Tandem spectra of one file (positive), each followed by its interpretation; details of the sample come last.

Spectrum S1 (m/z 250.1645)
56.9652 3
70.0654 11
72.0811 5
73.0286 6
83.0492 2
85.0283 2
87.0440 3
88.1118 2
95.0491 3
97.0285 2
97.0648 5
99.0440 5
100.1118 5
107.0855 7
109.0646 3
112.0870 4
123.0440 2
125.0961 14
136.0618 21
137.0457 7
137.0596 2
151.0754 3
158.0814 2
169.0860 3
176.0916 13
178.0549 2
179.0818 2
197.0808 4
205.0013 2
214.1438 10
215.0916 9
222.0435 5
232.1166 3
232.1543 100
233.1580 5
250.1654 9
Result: Likely formula C11H23NO5 ([M+H]+, ion C11H24NO5+). tR 28 s.
Structure candidates for C11H23NO5 [M+H]+, most likely first: 1-butyl-2,6-bis(hydroxymethyl)piperidine-3,4,5-triol, CCCCN1C(CO)C(O)C(O)C(O)C1CO (0.15); none of these (0.85)

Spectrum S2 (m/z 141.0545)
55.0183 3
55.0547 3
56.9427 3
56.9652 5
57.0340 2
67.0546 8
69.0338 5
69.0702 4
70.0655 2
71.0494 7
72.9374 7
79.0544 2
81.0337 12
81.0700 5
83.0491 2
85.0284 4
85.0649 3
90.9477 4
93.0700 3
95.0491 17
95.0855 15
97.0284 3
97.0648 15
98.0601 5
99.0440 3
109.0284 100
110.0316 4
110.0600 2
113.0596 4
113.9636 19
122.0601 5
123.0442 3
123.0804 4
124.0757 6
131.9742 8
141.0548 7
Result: Likely formula C7H8O3 ([M+H]+, ion C7H9O3+). tR 28 s.
Structure candidates for C7H8O3 [M+H]+, most likely first: 2-Methoxyhydroquinone, COc1cc(O)ccc1O (0.27); 3-Methoxycatechol, COc1cccc(O)c1O (0.05); 4-methoxybenzene-1,3-diol, COc1ccc(O)cc1O (0.05); 2-methoxyresorcinol, COc1c(O)cccc1O (0.04); methyl (2E,4E)-6-oxohexa-2,4-dienoate, COC(=O)C=CC=CC=O (0.04); none of these (0.55)

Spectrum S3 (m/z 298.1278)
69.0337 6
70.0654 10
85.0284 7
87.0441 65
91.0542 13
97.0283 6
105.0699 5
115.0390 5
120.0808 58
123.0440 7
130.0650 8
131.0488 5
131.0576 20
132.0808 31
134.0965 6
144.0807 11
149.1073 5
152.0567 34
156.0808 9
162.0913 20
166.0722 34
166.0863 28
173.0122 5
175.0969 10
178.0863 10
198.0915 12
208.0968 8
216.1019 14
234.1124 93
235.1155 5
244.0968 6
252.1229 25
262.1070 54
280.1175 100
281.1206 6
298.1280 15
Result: Likely formula C14H19NO6 ([M+H]+, ion C14H20NO6+). Likely class: Carboxylic acids and derivatives. tR 29 s.
Structure candidates for C14H19NO6 [M+H]+, most likely first: O=C(O)C(Cc1ccccc1)NCC1(O)OCC(O)C1O (0.24); O=C(O)C(Cc1ccccc1)NCC(=O)C(O)C(O)CO (0.19); none of these (0.57)

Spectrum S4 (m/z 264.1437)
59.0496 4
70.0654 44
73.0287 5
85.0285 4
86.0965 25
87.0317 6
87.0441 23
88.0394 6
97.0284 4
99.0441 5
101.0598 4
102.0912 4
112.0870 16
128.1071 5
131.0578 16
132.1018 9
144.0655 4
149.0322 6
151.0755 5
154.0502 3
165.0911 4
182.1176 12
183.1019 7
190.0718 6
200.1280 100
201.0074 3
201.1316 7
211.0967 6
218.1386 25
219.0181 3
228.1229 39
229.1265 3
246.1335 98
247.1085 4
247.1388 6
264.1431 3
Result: Likely formula C11H21NO6 ([M+H]+, ion C11H22NO6+). tR 30 s.
Structure candidates for C11H21NO6 [M+H]+, most likely first: CC(C)CC(NCC(=O)C(O)C(O)CO)C(=O)O (0.19); CC(C)CC(NCC1(O)OCC(O)C1O)C(=O)O (in silico) (0.06); none of these (0.75)

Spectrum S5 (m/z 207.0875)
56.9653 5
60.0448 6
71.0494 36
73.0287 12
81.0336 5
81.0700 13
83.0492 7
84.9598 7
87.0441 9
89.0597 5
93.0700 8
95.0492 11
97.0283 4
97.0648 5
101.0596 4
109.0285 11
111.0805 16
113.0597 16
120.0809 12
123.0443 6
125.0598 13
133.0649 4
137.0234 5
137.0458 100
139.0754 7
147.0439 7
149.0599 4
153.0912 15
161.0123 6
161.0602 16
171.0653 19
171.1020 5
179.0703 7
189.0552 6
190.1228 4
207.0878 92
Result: Likely formula C9H10N4O2 ([M+H]+, ion C9H11N4O2+). tR 34 s.

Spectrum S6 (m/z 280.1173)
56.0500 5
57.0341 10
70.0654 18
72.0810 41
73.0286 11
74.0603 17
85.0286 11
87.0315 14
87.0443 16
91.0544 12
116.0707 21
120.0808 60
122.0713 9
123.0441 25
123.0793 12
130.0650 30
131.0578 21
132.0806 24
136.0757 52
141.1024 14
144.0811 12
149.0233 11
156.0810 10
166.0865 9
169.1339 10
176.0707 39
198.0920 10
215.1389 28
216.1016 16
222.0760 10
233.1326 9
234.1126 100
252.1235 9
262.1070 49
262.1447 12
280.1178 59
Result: Ion formula probably C14H18NO5+. tR 34 s.

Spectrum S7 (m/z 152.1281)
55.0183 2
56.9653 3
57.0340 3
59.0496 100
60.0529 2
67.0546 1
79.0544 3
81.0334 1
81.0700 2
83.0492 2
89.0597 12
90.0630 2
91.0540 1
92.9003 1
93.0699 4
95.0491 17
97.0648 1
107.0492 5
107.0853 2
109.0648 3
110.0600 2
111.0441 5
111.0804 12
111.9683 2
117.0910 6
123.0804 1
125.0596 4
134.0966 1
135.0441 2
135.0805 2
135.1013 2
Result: Likely formula C6H14O3 ([M+NH4]+, ion C6H18NO3+). tR 36 s.

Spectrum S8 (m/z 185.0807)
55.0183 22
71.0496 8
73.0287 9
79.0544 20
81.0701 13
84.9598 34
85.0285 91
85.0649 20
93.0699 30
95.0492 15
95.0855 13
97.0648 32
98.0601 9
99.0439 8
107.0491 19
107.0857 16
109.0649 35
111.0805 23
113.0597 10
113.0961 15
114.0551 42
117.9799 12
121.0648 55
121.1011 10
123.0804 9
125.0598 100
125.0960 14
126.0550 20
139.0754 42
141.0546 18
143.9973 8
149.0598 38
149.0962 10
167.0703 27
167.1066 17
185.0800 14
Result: Composition C9H13O4+; not identified further. tR 39 s.

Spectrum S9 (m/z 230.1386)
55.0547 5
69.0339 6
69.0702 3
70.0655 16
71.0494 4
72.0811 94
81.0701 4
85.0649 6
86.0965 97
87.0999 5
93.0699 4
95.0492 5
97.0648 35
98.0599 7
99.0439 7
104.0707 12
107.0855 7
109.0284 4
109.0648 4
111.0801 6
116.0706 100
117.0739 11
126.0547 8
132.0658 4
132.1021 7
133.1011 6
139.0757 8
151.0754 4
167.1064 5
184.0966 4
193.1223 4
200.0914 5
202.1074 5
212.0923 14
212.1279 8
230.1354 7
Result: Composition C11H20NO4+; not identified further. tR 57 s.

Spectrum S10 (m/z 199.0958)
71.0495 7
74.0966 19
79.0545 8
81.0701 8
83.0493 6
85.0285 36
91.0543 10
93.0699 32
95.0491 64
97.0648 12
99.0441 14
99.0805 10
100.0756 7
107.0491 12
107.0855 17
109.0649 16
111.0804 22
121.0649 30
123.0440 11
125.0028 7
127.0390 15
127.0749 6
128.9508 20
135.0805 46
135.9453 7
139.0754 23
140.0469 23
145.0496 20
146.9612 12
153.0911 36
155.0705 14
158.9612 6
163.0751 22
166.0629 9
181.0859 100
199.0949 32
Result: Formula C10H14O4 ([M+H]+), rings plus double bonds: 4. No structure assigned. tR 62 s.

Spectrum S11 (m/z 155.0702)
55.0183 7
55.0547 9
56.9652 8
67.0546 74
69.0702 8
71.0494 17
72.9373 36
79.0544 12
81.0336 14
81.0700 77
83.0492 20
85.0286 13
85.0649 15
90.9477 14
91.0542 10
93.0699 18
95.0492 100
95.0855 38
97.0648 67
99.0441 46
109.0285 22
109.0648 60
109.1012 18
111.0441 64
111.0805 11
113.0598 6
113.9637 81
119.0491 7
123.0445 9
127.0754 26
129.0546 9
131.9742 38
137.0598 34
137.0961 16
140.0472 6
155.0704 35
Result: Composition C8H11O3+; not identified further. tR 75 s.

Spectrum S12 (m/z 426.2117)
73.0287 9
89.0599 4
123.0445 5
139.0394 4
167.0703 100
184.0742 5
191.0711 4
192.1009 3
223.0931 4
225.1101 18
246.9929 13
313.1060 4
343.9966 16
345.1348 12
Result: Likely formula C21H28O8 ([M+NH4]+, ion C21H32NO8+). tR 77 s.

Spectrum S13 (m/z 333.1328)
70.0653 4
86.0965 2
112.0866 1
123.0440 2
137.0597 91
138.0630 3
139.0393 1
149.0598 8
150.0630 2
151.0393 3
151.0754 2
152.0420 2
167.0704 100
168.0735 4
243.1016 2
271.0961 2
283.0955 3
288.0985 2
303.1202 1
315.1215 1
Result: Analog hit: Epiafzelechin Trimethyl Ether | COc1ccc(C2Oc3cc(OC)cc(OC)c3CC2O)cc1 | [M+H]+ | delta +15.9949 | +O. So [M+H]+ of C18H20O6. Treat the relationship as a lead only. tR 80 s.

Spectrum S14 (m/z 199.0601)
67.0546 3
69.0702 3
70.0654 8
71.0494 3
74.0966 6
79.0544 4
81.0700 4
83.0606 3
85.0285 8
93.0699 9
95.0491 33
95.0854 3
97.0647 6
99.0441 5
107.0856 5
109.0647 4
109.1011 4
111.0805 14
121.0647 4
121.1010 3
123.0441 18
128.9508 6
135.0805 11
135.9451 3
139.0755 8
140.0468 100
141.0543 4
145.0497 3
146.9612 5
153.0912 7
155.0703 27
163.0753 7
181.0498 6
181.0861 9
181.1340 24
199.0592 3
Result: Likely formula C9H10O5 ([M+H]+, ion C9H11O5+). tR 90 s.
Structure candidates for C9H10O5 [M+H]+, most likely first: Syringic acid, COc1cc(C(=O)O)cc(OC)c1O (0.30); 3-Hydroxy-4,5-dimethoxybenzoic acid, COc1cc(C(=O)O)cc(O)c1OC (0.24); none of these (0.46)

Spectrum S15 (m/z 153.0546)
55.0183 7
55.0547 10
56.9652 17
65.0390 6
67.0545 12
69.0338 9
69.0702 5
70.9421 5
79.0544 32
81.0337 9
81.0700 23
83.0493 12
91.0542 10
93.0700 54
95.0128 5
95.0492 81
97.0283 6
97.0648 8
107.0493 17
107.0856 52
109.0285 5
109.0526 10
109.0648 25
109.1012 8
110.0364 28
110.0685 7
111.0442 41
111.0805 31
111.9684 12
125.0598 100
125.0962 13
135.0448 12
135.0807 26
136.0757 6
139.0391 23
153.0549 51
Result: Composition C8H9O3+; not identified further. May be an in-source fragment. tR 91 s.

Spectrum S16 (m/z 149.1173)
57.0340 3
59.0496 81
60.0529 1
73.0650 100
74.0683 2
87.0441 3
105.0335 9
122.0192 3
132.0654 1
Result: Likely formula C7H16O3 ([M+H]+, ion C7H17O3+). Likely class: Organooxygen compounds. tR 92 s.

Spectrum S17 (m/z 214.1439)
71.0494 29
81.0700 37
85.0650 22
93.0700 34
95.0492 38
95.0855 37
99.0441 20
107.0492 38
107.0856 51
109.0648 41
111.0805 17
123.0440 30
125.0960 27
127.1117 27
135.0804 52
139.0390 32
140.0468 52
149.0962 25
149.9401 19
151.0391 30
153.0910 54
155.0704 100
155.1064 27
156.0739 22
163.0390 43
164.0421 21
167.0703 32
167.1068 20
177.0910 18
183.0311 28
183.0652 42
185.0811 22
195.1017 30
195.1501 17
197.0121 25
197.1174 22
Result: Likely formula C11H16O3 ([M+NH4]+, ion C11H20NO3+). tR 93 s.

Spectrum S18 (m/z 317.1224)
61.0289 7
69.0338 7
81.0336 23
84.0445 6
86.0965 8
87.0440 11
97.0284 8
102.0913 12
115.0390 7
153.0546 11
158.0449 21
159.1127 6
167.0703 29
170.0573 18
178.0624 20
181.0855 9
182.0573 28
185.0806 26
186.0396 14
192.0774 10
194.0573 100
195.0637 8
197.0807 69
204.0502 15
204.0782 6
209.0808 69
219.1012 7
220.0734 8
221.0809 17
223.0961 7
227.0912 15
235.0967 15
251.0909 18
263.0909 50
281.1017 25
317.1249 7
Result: Likely formula C14H20O8 ([M+H]+, ion C14H21O8+). tR 94 s.

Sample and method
Source given for the study: environmental samples
MS platform: Q Exactive
Preparation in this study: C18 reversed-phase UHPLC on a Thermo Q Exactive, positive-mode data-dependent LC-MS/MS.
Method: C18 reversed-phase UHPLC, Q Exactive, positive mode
Project: EMP 500 Metabolomics
